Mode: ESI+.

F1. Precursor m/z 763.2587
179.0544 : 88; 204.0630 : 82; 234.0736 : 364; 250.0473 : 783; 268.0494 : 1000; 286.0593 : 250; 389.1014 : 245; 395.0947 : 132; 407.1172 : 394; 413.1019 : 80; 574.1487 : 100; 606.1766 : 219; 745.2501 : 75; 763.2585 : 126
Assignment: Not annotated. It comes off at 2.6 min.

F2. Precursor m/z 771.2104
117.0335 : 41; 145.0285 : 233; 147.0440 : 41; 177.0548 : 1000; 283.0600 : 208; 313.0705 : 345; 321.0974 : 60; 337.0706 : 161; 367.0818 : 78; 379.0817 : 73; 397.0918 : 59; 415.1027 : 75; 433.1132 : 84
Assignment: Ion formula C37H39O18+; adduct and structure open. Confidence 1.00. It comes off at 2.7 min.
Fragment ions: 433.1132 C21H21O10+; 415.1027 C21H19O9+; 397.0918 C21H17O8+; 379.0817 C21H15O7+; 367.0818 C20H15O7+; 337.0706 C19H13O6+; 321.0974 C16H17O7+; 313.0705 C17H13O6+; 283.0600 C16H11O5+; 177.0548 C10H9O3+; 147.0440 C9H7O2+; 145.0285 C9H5O2+; 117.0335 C8H5O+

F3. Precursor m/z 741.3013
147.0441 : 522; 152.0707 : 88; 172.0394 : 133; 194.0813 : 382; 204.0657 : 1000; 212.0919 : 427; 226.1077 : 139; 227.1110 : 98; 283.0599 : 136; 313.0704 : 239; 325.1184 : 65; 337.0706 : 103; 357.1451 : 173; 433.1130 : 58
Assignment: Not annotated. It comes off at 2.7 min.

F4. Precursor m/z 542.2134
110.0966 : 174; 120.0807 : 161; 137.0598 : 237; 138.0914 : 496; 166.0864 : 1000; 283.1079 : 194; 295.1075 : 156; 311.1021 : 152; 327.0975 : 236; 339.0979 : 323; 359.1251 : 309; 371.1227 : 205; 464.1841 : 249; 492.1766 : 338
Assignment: C27H32N3O9+; most likely C27H31N3O9 as [M+H]+. No structure assigned. Confidence 0.97. It comes off at 2.7 min.
Fragment ions: 492.1766 C26H26N3O7+; 371.1227 C19H19N2O6+; 359.1251 C18H19N2O6+; 339.0979 C18H15N2O5+; 327.0975 C17H15N2O5+; 311.1021 C17H15N2O4+; 295.1075 C17H15N2O3+; 283.1079 C16H15N2O3+; 166.0864 C9H12NO2+; 138.0914 C8H12NO+; 137.0598 C8H9O2+; 120.0807 C8H10N+; 110.0966 C7H12N+

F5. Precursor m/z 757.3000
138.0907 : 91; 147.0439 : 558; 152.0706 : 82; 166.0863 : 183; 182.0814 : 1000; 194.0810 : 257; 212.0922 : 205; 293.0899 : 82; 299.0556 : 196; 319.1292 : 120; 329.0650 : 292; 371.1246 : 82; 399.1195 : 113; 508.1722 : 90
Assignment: No annotation. It comes off at 2.8 min.

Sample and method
Organism or sample type: Cucumis melo
Instrument: q-exactive
This injection: treatment: seed bacterization with Bacillus subtilis 3610; time: 45 days plant; material: leaf
Title: Bacterized plants 2 - control and 3610
